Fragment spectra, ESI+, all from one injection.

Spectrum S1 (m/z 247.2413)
95.0855 6 C7H11+
107.0854 5 C8H11+
109.1011 5 C8H13+
121.1010 12 C9H13+
135.1167 20 C10H15+
149.1323 15 C11H17+ loss of C7H14
163.1479 10 C12H19+ loss of C6H12
177.1635 6 C13H21+ loss of C5H10
191.1790 6 C14H23+ loss of C4H8
247.2416 100 precursor
What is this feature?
Composition C18H31+; not identified further. Eluted at 39.1 min.

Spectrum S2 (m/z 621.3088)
215.1425 4 C15H19O+
223.0516 3 C11H12O3P+
271.2053 10 C19H27O+
279.1140 7 C15H20O3P+
335.1759 8 C19H28O3P+
433.1528 12 C19H31O7P2+
453.1210 5 C21H27O7P2+
509.1843 15 C25H35O7P2+
565.2478 3 C29H43O7P2+ loss of C4H8
621.3095 100 precursor
Which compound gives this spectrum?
C33H51O7P2+; most likely C33H50O7P2 as [M+H]+. No structure assigned. Class: Benzene and substituted derivatives. Eluted at 39.7 min.
Structure candidates for C33H50O7P2 [M+H]+, most likely first: CC(C)(C)c1ccc(OP2OCC3(CO2)COP(=O)(Oc2ccc(C(C)(C)C)cc2C(C)(C)C)OC3)c(C(C)(C)C)c1 (30%); CC(C)(C)c1ccc(OP2(=O)OCC3(CO2)COP(=O)(c2ccc(C(C)(C)C)cc2C(C)(C)C)OC3)c(C(C)(C)C)c1 (in silico) (4%); other (66%)

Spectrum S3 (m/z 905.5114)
120.9658 6
203.0517 3
207.9975 19
265.0078 5 C6H11NaO8P+
283.0184 100 C6H13NaO9P+
337.2729 7 C21H37O3+
439.2203 3
623.5014 9
645.4837 13
720.5016 7
Best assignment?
C47H79NaO13P+; most likely C47H79O13P as [M+Na]+. No structure assigned. Class: Glycerophospholipids. Eluted at 39.8 min.

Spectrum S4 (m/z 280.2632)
95.0855 8 C7H11+
109.1011 8 C8H13+
114.0912 5 C6H12NO+
123.1166 6 C9H15+
128.1068 5 C7H14NO+
149.1323 5 C11H17+
165.1635 6 C12H21+
245.2260 42 C18H29+ loss of H2O + NH3
263.2367 65 C18H31O+ loss of NH3
280.2630 100 precursor
Annotation?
Composition C18H34NO+; not identified further. Class: Fatty Acyls. Eluted at 39.9 min.

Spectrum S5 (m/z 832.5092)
93.0703 6 C7H9+
95.0854 8 C7H11+
133.1017 6 C10H13+
155.2016 5
161.9951 5 C4H5NO4P+
184.0732 100 C5H15NO4P+
243.1137 5 C12H20O3P+
337.2714 10
647.5038 23 C43H67O4+
745.4785 23 C43H70O8P+ loss of C3H5NO2
Which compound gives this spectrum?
C46H75NO10P+; most likely C46H74NO10P as [M+H]+. No structure assigned. Class: Glycerophospholipids. Eluted at 40.2 min.

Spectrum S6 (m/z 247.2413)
95.0854 10 C7H11+
107.0854 12 C8H11+
109.1010 9 C8H13+
121.1010 21 C9H13+
135.1166 34 C10H15+
149.1322 24 C11H17+ loss of C7H14
163.1478 15 C12H19+ loss of C6H12
177.1635 10 C13H21+ loss of C5H10
191.1790 8 C14H23+ loss of C4H8
247.2416 100 precursor
Identity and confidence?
Composition C18H31+; not identified further. Eluted at 40.3 min.

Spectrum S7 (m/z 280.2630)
95.0855 16 C7H11+
109.1010 17 C8H13+
123.1166 12 C9H15+
128.1068 9 C7H14NO+
135.1166 9 C10H15+
149.1322 10 C11H17+
165.1635 10 C12H21+
245.2259 65 C18H29+ loss of H2O + NH3
263.2366 93 C18H31O+ loss of NH3
280.2629 100 precursor
Identity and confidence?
Composition C18H34NO+; not identified further. Class: Fatty Acyls. Eluted at 41.0 min.

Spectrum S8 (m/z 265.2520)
95.0855 7 C7H11+
97.1012 9 C7H13+
109.1011 7 C8H13+
111.0804 4 C7H11O+
111.1168 5 C8H15+
121.1011 5 C9H13+
135.1167 7 C10H15+
149.1323 6 C11H17+
247.2418 18 C18H31+ loss of H2O
265.2524 100 precursor
What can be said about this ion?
Composition C18H33O+; not identified further. Class: Fatty Acyls. Eluted at 41.3 min.

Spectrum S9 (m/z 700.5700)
184.0732 33
209.8251 7
213.7852 6
252.2680 9 C17H34N+
264.2682 100 C18H34N+
282.2792 15 C18H36NO+
362.6717 8
491.8496 7
560.2700 7
651.2615 7
Best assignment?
HexCer 18:1;O2/16:0, C40H77NO8, [M+H]+; hexosylceramide by its class-specific fragments. Eluted at 41.4 min.

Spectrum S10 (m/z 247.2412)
95.0854 6 C7H11+
107.0853 6 C8H11+
109.1010 4 C8H13+
121.1010 13 C9H13+
135.1166 19 C10H15+
149.1322 16 C11H17+ loss of C7H14
163.1477 9 C12H19+ loss of C6H12
177.1634 7 C13H21+ loss of C5H10
191.1790 6 C14H23+ loss of C4H8
247.2415 100 precursor
What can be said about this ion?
Composition C18H31+; not identified further. Eluted at 41.5 min.

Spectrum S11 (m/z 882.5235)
91.0542 55 C7H7+
93.0698 39 C7H9+
105.0696 36 C8H9+
117.0698 31 C9H9+
119.0855 37 C9H11+
131.0851 52 C10H11+
133.1008 28 C10H13+
207.9975 31
697.5154 100
795.4816 72
What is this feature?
Level 3: PS 44:11 | C50H76NO10P | [M+H]+. Eluted at 42.0 min.

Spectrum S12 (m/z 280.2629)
95.0855 7 C7H11+
109.1012 8 C8H13+
123.1168 6 C9H15+
128.1069 5 C7H14NO+
149.1324 5 C11H17+
151.1480 5 C11H19+
165.1636 7 C12H21+
245.2261 41 C18H29+ loss of H2O + NH3
263.2369 65 C18H31O+ loss of NH3
280.2632 100 precursor
Which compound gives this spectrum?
Composition C18H34NO+; not identified further. Class: Fatty Acyls. Eluted at 42.1 min.

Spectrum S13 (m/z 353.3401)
95.0854 27 C7H11+
97.1012 29 C7H13+
109.1010 41 C8H13+
113.1066 7
121.1005 12 C9H13+
123.1172 18 C9H15+
137.1320 12 C10H17+
151.1480 13 C11H19+
211.1008 6
285.2786 100 C18H37O2+ loss of C5H8
What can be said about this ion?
C23H45O2+; most likely C23H44O2 as [M+H]+. No structure assigned. Eluted at 42.5 min.

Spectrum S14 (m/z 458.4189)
98.0964 3
114.0914 1
116.1069 2
156.1382 15 C9H18NO+
174.1487 100 C9H20NO2+
192.1593 2
325.3097 47 C21H41O2+
440.4097 4 C27H54NO3+ loss of H2O
458.4203 60 precursor
Best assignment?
C27H56NO4+; most likely C27H55NO4 as [M+H]+. No structure assigned. Class: Fatty Acyls. Eluted at 42.7 min.
Structure candidates for C27H55NO4 [M+H]+, most likely first: CCCCCCCCCCCCCCCCCC(=O)OC(C)CN(CC(C)O)CC(C)O (in silico) (10%); other (90%)

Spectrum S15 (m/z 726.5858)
95.0852 9 C7H11+
184.0730 15
203.1784 7 C15H23+
250.2507 14
262.2524 100 C18H32N+
264.2676 37 C18H34N+
280.2624 15 C18H34NO+
341.3039 28 C21H41O3+
585.4884 13
606.5583 14
Best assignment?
Lipid: HexCer 36:2;O2 (C42H79NO8, [M+H]+). Eluted at 43.0 min.

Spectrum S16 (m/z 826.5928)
153.8083 4
182.7922 4
184.0728 100 C5H15NO4P+
185.0769 10
247.3006 4
378.7311 4
379.3622 4
437.2136 6
547.9424 4
702.2724 4
What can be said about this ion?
C46H85NO9P+; most likely C46H84NO9P as [M+H]+. No structure assigned. Class: Glycerophospholipids. Eluted at 43.0 min.

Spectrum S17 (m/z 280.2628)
95.0855 16 C7H11+
109.1011 17 C8H13+
123.1167 11 C9H15+
149.1324 10 C11H17+
163.1479 9 C12H19+
165.1635 10 C12H21+
179.1792 9 C13H23+
245.2260 66 C18H29+ loss of H2O + NH3
263.2368 89 C18H31O+ loss of NH3
280.2631 100 precursor
What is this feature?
Composition C18H34NO+; not identified further. Eluted at 43.2 min.

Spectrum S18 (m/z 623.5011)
91.0543 75 C7H7+
93.0699 60 C7H9+
95.0855 100 C7H11+
105.0699 56 C8H9+
109.1011 63 C8H13+
117.0698 50 C9H9+
119.0855 61 C9H11+
131.0854 69 C10H11+
145.1011 40 C11H13+
623.5026 62 precursor
Identity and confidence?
C41H67O4+; most likely C41H68O5 as [M+H-H2O]+. No structure assigned. Class: Glycerolipids. Eluted at 44.3 min.

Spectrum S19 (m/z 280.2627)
95.0855 8 C7H11+
109.1012 9 C8H13+
114.0913 5 C6H12NO+
123.1167 6 C9H15+
128.1068 6 C7H14NO+
165.1635 6 C12H21+
179.1792 5 C13H23+
245.2261 45 C18H29+ loss of H2O + NH3
263.2368 67 C18H31O+ loss of NH3
280.2631 100 precursor
What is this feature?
Composition C18H34NO+; not identified further. Class: Fatty Acyls. Eluted at 44.4 min.

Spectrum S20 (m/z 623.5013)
91.0543 22 C7H7+
93.0699 20 C7H9+
95.0856 35 C7H11+
105.0699 16 C8H9+
109.1012 21 C8H13+
117.0699 16 C9H9+
119.0855 19 C9H11+
131.0854 22 C10H11+
145.1012 15 C11H13+
623.5031 100 precursor
Identity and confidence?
C41H67O4+; most likely C41H68O5 as [M+H-H2O]+. No structure assigned. Class: Glycerolipids. Eluted at 45.6 min.

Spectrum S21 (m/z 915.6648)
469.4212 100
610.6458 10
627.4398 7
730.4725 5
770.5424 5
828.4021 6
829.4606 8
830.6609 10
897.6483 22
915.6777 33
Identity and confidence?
Unassigned. Eluted at 46.3 min.

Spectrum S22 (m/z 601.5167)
93.0699 58 C7H9+
95.0855 100 C7H11+
97.1011 23 C7H13+
107.0854 41 C8H11+
109.1011 60 C8H13+
121.1010 45 C9H13+
123.1166 28 C9H15+
135.1167 26 C10H15+
163.1479 37 C12H19+
601.5179 97 precursor
Which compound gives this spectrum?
C39H69O4+; most likely C39H70O5 as [M+H-H2O]+. No structure assigned. Class: Glycerolipids. Eluted at 46.3 min.

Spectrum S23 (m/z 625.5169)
91.0542 37 C7H7+
93.0699 30 C7H9+
95.0855 67 C7H11+
105.0698 30 C8H9+
109.1011 37 C8H13+
119.0854 41 C9H11+
121.1010 44 C9H13+
133.1010 29 C10H13+
339.2890 100 C21H39O3+
625.5176 41 precursor
What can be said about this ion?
C41H69O4+; most likely C41H70O5 as [M+H-H2O]+. No structure assigned. Class: Glycerolipids. Eluted at 46.5 min.

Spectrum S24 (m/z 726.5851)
247.2418 2
252.2684 19 C17H34N+
264.2684 100 C18H34N+
266.2843 2
282.2790 10 C18H36NO+
300.2896 4 C18H38NO2+
534.5248 4 C35H68NO2+
546.5245 14 C36H68NO2+
548.5401 6 C36H70NO2+
564.5345 4
Identity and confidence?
Level 3: HexCer 18:1;O2/18:1 | C42H79NO8 | [M+H]+. Eluted at 46.6 min.

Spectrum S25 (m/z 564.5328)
93.0698 2
95.0855 3
97.1010 2
109.1010 2
121.1010 3
135.1166 2
252.2681 28 C17H34N+
264.2682 100 C18H34N+
282.2787 21 C18H36NO+
546.5239 2
What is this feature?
Lipid: Cer 18:1;O2/18:1 (C36H69NO3, [M+H]+). Eluted at 46.8 min.

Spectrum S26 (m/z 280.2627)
95.0855 7 C7H11+
109.1011 8 C8H13+
123.1167 6 C9H15+
128.1068 5 C7H14NO+
149.1323 6 C11H17+
165.1635 6 C12H21+
179.1791 5 C13H23+
245.2260 43 C18H29+ loss of H2O + NH3
263.2368 67 C18H31O+ loss of NH3
280.2630 100 precursor
What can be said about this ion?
Composition C18H34NO+; not identified further. Class: Fatty Acyls. Eluted at 47.7 min.

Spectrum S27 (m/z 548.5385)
95.0855 1
109.1011 1
121.1012 2
135.1167 1
252.2683 12 C17H34N+
264.2683 100 C18H34N+
282.2790 19 C18H36NO+
284.2949 3
530.5302 1
Identity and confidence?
Fragments are those of a ceramide. Mass fits Cer 18:1;O2/18:0, C36H71NO3, as [M+H-H2O]+. Eluted at 47.9 min.

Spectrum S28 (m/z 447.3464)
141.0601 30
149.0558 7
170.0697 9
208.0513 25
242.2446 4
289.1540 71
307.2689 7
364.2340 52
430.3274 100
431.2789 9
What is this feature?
No confident match or formula. Eluted at 47.9 min.

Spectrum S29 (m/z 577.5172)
95.0855 100 C7H11+
97.1011 42 C7H13+
109.1011 64 C8H13+
111.1167 18 C8H15+
121.1010 26 C9H13+
123.1166 32 C9H15+
135.1166 24 C10H15+
239.2366 16 C16H31O+
265.2520 26 C18H33O+
577.5186 98 precursor
Best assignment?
Composition C37H69O4+; not identified further. Class: Glycerolipids. Eluted at 48.0 min.

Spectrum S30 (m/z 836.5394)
91.0542 21 C7H7+
93.0698 15 C7H9+
95.0854 19 C7H11+
105.0699 13 C8H9+
109.1012 13 C8H13+
119.0854 14 C9H11+
131.0852 16 C10H11+
184.0733 17
341.3040 37 C21H41O3+
651.5335 100
Which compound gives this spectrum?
PS 40:6, C46H78NO10P, [M+H]+; phosphatidylserine by its class-specific fragments. Eluted at 48.4 min.

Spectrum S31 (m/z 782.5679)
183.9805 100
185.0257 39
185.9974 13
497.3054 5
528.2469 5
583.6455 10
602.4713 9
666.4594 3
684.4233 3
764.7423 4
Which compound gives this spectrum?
Unknown. Eluted at 48.6 min.

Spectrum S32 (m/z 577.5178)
95.0855 62 C7H11+
97.1012 25 C7H13+
109.1011 39 C8H13+
111.1168 10 C8H15+
121.1011 17 C9H13+
123.1167 20 C9H15+
135.1167 15 C10H15+
239.2365 13 C16H31O+
265.2521 20 C18H33O+
577.5189 100 precursor
Annotation?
Composition C37H69O4+; not identified further. Class: Glycerolipids. Eluted at 49.0 min.

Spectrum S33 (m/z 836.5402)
91.0542 11 C7H7+
95.0855 20 C7H11+
105.0698 12 C8H9+
109.1014 10 C8H13+
117.0698 13 C9H9+
119.0857 12 C9H11+
131.0852 12 C10H11+
341.3044 34 C21H41O3+
354.3016 10
651.5349 100 C43H71O4+
Annotation?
PS 40:6, C46H78NO10P, [M+H]+; phosphatidylserine by its class-specific fragments. Eluted at 49.3 min.

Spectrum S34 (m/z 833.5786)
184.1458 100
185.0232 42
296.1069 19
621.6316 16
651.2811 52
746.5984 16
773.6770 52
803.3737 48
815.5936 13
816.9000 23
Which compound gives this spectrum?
Not annotated. Eluted at 49.4 min.

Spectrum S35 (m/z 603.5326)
93.0699 29 C7H9+
95.0856 100 C7H11+
97.1012 46 C7H13+
107.0856 26 C8H11+
109.1012 59 C8H13+
111.1169 21 C8H15+
121.1012 61 C9H13+
123.1168 20 C9H15+
135.1168 50 C10H15+
149.1323 22 C11H17+
What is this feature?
C39H71O4+; most likely C39H72O5 as [M+H-H2O]+. No structure assigned. Class: Glycerolipids. Eluted at 49.7 min.

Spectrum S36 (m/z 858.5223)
110.0212 5 C3H5NNaO2+
120.9660 20
184.0731 8
207.9978 100 C3H8NNaO6P+
443.2526 2
487.2214 2
651.5341 17
673.5158 36
691.5262 2
771.4921 2
What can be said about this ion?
C46H78NNaO10P+; most likely C46H78NO10P as [M+Na]+. No structure assigned. Class: Glycerophospholipids. Eluted at 50.0 min.

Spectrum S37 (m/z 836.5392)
91.0541 13 C7H7+
93.0699 13 C7H9+
95.0854 18 C7H11+
105.0698 10 C8H9+
109.1008 9 C8H13+
119.0854 10 C9H11+
131.0853 12 C10H11+
133.1009 8 C10H13+
341.3045 26 C21H41O3+
651.5332 100
Which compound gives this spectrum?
Fragments are those of a phosphatidylserine. Mass fits PS 40:6, C46H78NO10P, as [M+H]+. Eluted at 50.4 min.

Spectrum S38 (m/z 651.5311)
91.0542 81 C7H7+
93.0699 63 C7H9+
95.0855 100 C7H11+
105.0699 54 C8H9+
109.1011 59 C8H13+
117.0698 59 C9H9+
119.0854 57 C9H11+
131.0854 73 C10H11+
145.1010 43 C11H13+
651.5337 72 precursor
Which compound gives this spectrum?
Composition C43H71O4+; not identified further. Class: Glycerolipids. Eluted at 50.4 min.

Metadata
Organism: Mus musculus
Acquired on: LTQ Orbitrap Velos
Sample metadata: time: 2 days; material: brain cortex; method: LC-MS/MS lipidomics, positive mode, C18 150 mm; treatment: mock (PBS); strain: C57BL/6J; extract: MPLEx chloroform/methanol, lipid phase
Project: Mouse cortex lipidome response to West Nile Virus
